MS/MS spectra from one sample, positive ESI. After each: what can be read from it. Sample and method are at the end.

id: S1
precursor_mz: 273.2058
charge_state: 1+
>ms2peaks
[83.049,11] [C5H7O+]
[97.065,9] [C6H9O+]
[101.060,12] [C5H9O2+]
[111.044,100] [C6H7O2+]
[115.075,61] [C6H11O2+]
[129.054,22] [C6H9O3+]
[143.070,98] [C7H11O3+]
[147.065,3]
[161.081,53] [C7H13O4+]
END
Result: Ion C15H29O4+, likely [M+H]+ of C15H28O4; structure open. Class: Fatty Acyls. Observed at 642 s.

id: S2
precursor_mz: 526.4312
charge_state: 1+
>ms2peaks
[85.101,9] [C6H13+]
[87.044,3]
[89.060,100]
[99.117,1]
[107.070,2]
[117.091,2]
[131.070,1]
[133.086,69]
[151.097,1]
[177.112,17]
[183.211,2]
[195.123,2]
[221.138,3]
[227.201,4]
[239.149,4]
[283.175,4]
[327.201,26] [C14H31O8+]
[447.346,2]
[509.405,5] [C27H57O8+ loss of NH3]
END
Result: Ion C27H60NO8+, likely [M+NH4]+ of C27H56O8; structure open. Class: Organooxygen compounds. Observed at 662 s.
Possible structures for C27H56O8 [M+NH4]+ (probability): CCCCCCCCCCCCCOCCOCCOCCOCCOCCOCCOCCO: 0.19; CCCCCCCCCCCC(C)OCCOCCOCCOCCOCCOCCOCCO (in silico): 0.10; something else: 0.71

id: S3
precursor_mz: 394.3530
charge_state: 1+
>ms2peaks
[85.101,10] [C6H13+]
[87.044,1]
[89.060,100]
[97.101,1]
[99.117,1]
[107.070,9] [C4H11O3+]
[130.087,1]
[133.086,55]
[151.096,9] [C6H15O4+]
[177.112,11]
[195.123,98] [C8H19O5+]
[377.326,15] [C21H45O5+ loss of NH3]
[394.347,17]
END
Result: Ion C21H48NO5+, likely [M+NH4]+ of C21H44O5; structure open. Class: Organooxygen compounds. Observed at 663 s.
Possible structures for C21H44O5 [M+NH4]+ (probability): 2-[2-[2-(2-tridecoxyethoxy)ethoxy]ethoxy]ethanol, CCCCCCCCCCCCCOCCOCCOCCOCCO: 0.13; 2-[2-[2-(2-tridecan-7-yloxyethoxy)ethoxy]ethoxy]ethanol, CCCCCCC(CCCCCC)OCCOCCOCCOCCO: 0.06; CCCCCCCCCCCC(C)OCCOCCOCCOCCO (in silico): 0.04; something else: 0.77

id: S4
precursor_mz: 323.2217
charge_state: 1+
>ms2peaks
[79.055,11] [C6H7+]
[81.070,30] [C6H9+]
[83.086,15] [C6H11+]
[93.070,29] [C7H9+]
[95.086,42] [C7H11+]
[97.101,16] [C7H13+]
[98.984,15]
[107.086,27] [C8H11+]
[109.101,41] [C8H13+]
[119.085,11] [C9H11+]
[121.101,31] [C9H13+]
[123.117,33] [C9H15+]
[125.096,13] [C8H13O+]
[133.101,16] [C10H13+]
[135.117,22] [C10H15+]
[137.133,14] [C10H17+]
[147.117,21] [C11H15+]
[149.133,22] [C11H17+]
[161.133,12] [C12H17+]
[163.148,18] [C12H19+]
[165.091,29] [C10H13O2+]
[177.164,14] [C13H21+]
[193.122,50] [C12H17O2+]
[203.180,14] [C15H23+]
[245.190,17] [C17H25O+ loss of C2H6O3]
[263.201,40] [C17H27O2+ loss of C2H4O2]
[273.257,21]
[291.196,100] [C18H27O3+ loss of CH4O]
END
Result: Ion formula C19H31O4+; adduct and structure open. Observed at 648 s.

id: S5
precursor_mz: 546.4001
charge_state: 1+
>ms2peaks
[81.070,23] [C6H9+]
[85.101,16] [C6H13+]
[93.070,25] [C7H9+]
[95.085,36] [C7H11+]
[99.081,15] [C6H11O+]
[105.070,14] [C8H9+]
[107.086,25] [C8H11+]
[109.101,19] [C8H13+]
[113.096,28] [C7H13O+]
[119.086,14] [C9H11+]
[121.101,29] [C9H13+]
[125.096,20] [C8H13O+]
[131.086,14] [C10H11+]
[133.101,15] [C10H13+]
[135.117,14] [C10H15+]
[139.112,23] [C9H15O+]
[147.117,22] [C11H15+]
[149.096,19] [C10H13O+]
[165.127,25] [C11H17O+]
[185.118,15] [C10H17O3+]
[203.128,15] [C10H19O4+]
[217.142,17]
[259.206,14] [C18H27O+]
[277.216,93] [C18H29O2+]
[295.226,64] [C18H31O3+]
[309.242,100] [C19H33O3+]
[327.252,16] [C19H35O4+]
[546.407,15]
END
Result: Ion C29H56NO8+, likely [M+NH4]+ of C29H52O8; structure open. Observed at 658 s.

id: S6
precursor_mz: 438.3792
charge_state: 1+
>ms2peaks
[81.070,1]
[83.086,3]
[85.101,26] [C6H13+]
[87.044,2]
[89.060,100]
[95.086,1]
[97.065,1]
[97.101,3]
[99.117,3]
[107.070,3]
[109.101,1]
[111.117,10] [C8H15+]
[113.132,2]
[115.075,5] [C6H11O2+]
[117.091,2]
[127.148,2]
[133.086,70]
[151.097,7] [C6H15O4+]
[177.112,14]
[183.211,3]
[195.123,5] [C8H19O5+]
[221.138,1]
[227.200,2]
[239.149,50] [C10H23O6+]
[243.195,1]
[271.263,2]
[315.291,1]
[421.353,27] [C23H49O6+ loss of NH3]
END
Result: Ion C23H52NO6+, likely [M+NH4]+ of C23H48O6; structure open. Class: Organooxygen compounds. Observed at 659 s.
Possible structures for C23H48O6 [M+NH4]+ (probability): 2-[2-[2-[2-(2-tridecoxyethoxy)ethoxy]ethoxy]ethoxy]ethanol, CCCCCCCCCCCCCOCCOCCOCCOCCOCCO: 0.30; something else: 0.70

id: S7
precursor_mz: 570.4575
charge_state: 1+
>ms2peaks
[83.086,2] [C6H11+]
[85.101,16] [C6H13+]
[87.044,5] [C4H7O2+]
[89.060,100] [C4H9O2+]
[97.101,3] [C7H13+]
[99.117,2] [C7H15+]
[107.070,2] [C4H11O3+]
[111.117,2] [C8H15+]
[113.132,2] [C8H17+]
[117.091,5] [C6H13O2+]
[127.148,1] [C9H19+]
[131.070,2] [C6H11O3+]
[133.086,63] [C6H13O3+]
[145.122,1]
[177.112,20] [C8H17O4+]
[183.211,3] [C13H27+]
[221.138,3] [C10H21O5+]
[227.201,2]
[227.236,1] [C15H31O+]
[239.149,2] [C10H23O6+]
[271.263,4] [C17H35O2+]
[283.175,3] [C12H27O7+]
[315.289,3]
[327.201,3] [C14H31O8+]
[371.228,9] [C16H35O9+]
[447.347,3]
[553.433,7] [C29H61O9+ loss of NH3]
[570.457,2] [C29H64NO9+ precursor]
END
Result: Level 3: related to the [M+NH4]+ ion of Polidocanol, CCCCCCCCCCCCOCCOCCOCCOCCOCCOCCOCCOCCOCCO, with -CH2O (-30.0106 Da). So [M+NH4]+ of C29H60O9. Treat the relationship as a lead only. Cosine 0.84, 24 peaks. Observed at 665 s.

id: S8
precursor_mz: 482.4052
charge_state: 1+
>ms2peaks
[83.086,3]
[85.101,28] [C6H13+]
[87.044,3]
[89.060,100]
[97.101,3]
[99.117,3]
[107.070,2]
[111.117,3]
[113.132,3]
[117.091,3]
[125.133,2]
[127.148,2]
[133.086,70]
[151.096,2]
[177.112,22]
[195.123,4] [C8H19O5+]
[221.138,2]
[227.201,1]
[239.149,4]
[271.263,4]
[283.175,28] [C12H27O7+]
[315.289,3]
[421.353,1]
[447.349,3]
[465.379,25] [C25H53O7+ loss of NH3]
END
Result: Ion C25H56NO7+, likely [M+NH4]+ of C25H52O7; structure open. Class: Organooxygen compounds. Observed at 653 s.
Possible structures for C25H52O7 [M+NH4]+ (probability): CCCCCCCCCCCCCOCCOCCOCCOCCOCCOCCO: 0.30; CC(C)CCCCCCCCCCOCCOCCOCCOCCOCCOCCO: 0.09; something else: 0.61

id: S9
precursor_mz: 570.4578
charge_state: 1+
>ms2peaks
[81.070,2]
[83.086,3] [C6H11+]
[85.101,20] [C6H13+]
[87.044,6] [C4H7O2+]
[89.060,100] [C4H9O2+]
[95.085,2]
[97.101,3] [C7H13+]
[99.117,3] [C7H15+]
[107.070,2] [C4H11O3+]
[109.101,2]
[111.117,3] [C8H15+]
[113.133,3] [C8H17+]
[117.091,6] [C6H13O2+]
[127.148,2] [C9H19+]
[131.070,2] [C6H11O3+]
[133.086,67] [C6H13O3+]
[177.112,21] [C8H17O4+]
[183.211,5] [C13H27+]
[221.138,4] [C10H21O5+]
[227.201,12]
[239.148,2]
[271.263,2] [C17H35O2+]
[283.175,3] [C12H27O7+]
[315.290,3]
[327.202,3] [C14H31O8+]
[371.227,12] [C16H35O9+]
[447.348,5]
[553.432,6] [C29H61O9+ loss of NH3]
END
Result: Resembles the [M+NH4]+ spectrum of Polidocanol (CCCCCCCCCCCCOCCOCCOCCOCCOCCOCCOCCOCCOCCO, m/z 600.4681); the precursor differs by -CH2O. Likely C29H60O9, observed as [M+NH4]+. The scaffold is a hypothesis. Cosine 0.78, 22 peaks. Observed at 658 s.

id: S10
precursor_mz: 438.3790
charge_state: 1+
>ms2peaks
[83.086,3]
[85.101,30] [C6H13+]
[87.044,2]
[89.060,100]
[97.101,2]
[99.117,3]
[107.070,2]
[111.117,4] [C8H15+]
[113.132,3]
[117.091,2]
[125.133,2]
[127.148,2]
[133.086,74]
[151.097,7] [C6H15O4+]
[177.112,15]
[195.123,4] [C8H19O5+]
[221.139,2]
[239.149,45] [C10H23O6+]
[271.263,2]
[315.289,2]
[407.337,4]
[421.353,35] [C23H49O6+ loss of NH3]
END
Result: Ion C23H52NO6+, likely [M+NH4]+ of C23H48O6; structure open. Class: Organooxygen compounds. Observed at 653 s.
Possible structures for C23H48O6 [M+NH4]+ (probability): 2-[2-[2-[2-(2-tridecoxyethoxy)ethoxy]ethoxy]ethoxy]ethanol, CCCCCCCCCCCCCOCCOCCOCCOCCOCCO: 0.30; something else: 0.70

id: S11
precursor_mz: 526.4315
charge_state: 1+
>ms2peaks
[83.086,3]
[85.101,30] [C6H13+]
[87.044,4] [C4H7O2+]
[89.060,100]
[97.101,4]
[99.117,4]
[107.070,2]
[111.117,5] [C8H15+]
[113.132,3]
[117.091,5] [C6H13O2+]
[125.132,2]
[127.148,2]
[131.070,2]
[133.086,78]
[149.060,1]
[177.112,24]
[195.123,2]
[221.138,4]
[227.201,2]
[239.149,4]
[271.263,3]
[283.175,4]
[315.290,5]
[327.201,19] [C14H31O8+]
[447.347,4]
[465.379,1]
[509.405,20] [C27H57O8+ loss of NH3]
[526.432,2] [C27H60NO8+ precursor]
END
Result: Ion C27H60NO8+, likely [M+NH4]+ of C27H56O8; structure open. Class: Organooxygen compounds. Observed at 650 s.
Possible structures for C27H56O8 [M+NH4]+ (probability): CCCCCCCCCCCCCOCCOCCOCCOCCOCCOCCOCCO: 0.19; CCCCCCCCCCCC(C)OCCOCCOCCOCCOCCOCCOCCO (in silico): 0.10; something else: 0.71

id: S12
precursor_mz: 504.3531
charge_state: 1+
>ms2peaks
[79.054,3]
[81.070,8] [C6H9+]
[83.086,4] [C6H11+]
[93.070,4]
[95.085,4]
[97.101,13] [C7H13+]
[99.080,8] [C6H11O+]
[107.086,7] [C8H11+]
[109.101,5] [C8H13+]
[111.080,2]
[119.085,2]
[121.101,2]
[125.096,24] [C8H13O+]
[129.055,3]
[135.080,6] [C9H11O+]
[137.096,2]
[139.111,3]
[153.091,7] [C9H13O2+]
[157.122,3]
[171.102,3]
[189.112,10] [C9H17O4+]
[203.128,27] [C10H19O4+]
[263.103,2]
[269.174,9] [C15H25O4+]
[287.185,5] [C15H27O5+]
[301.201,100] [C16H29O5+]
[447.348,2]
[455.300,17] [C25H43O7+ loss of CH7NO]
END
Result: Ion C26H50NO8+, likely [M+NH4]+ of C26H46O8; structure open. Observed at 656 s.

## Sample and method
Source given for the study: environmental samples
Mass spectrometer: Q Exactive
Material: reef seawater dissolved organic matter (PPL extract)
Extract: solid-phase extraction (PPL)
Setting: coral reef, Moorea
Project: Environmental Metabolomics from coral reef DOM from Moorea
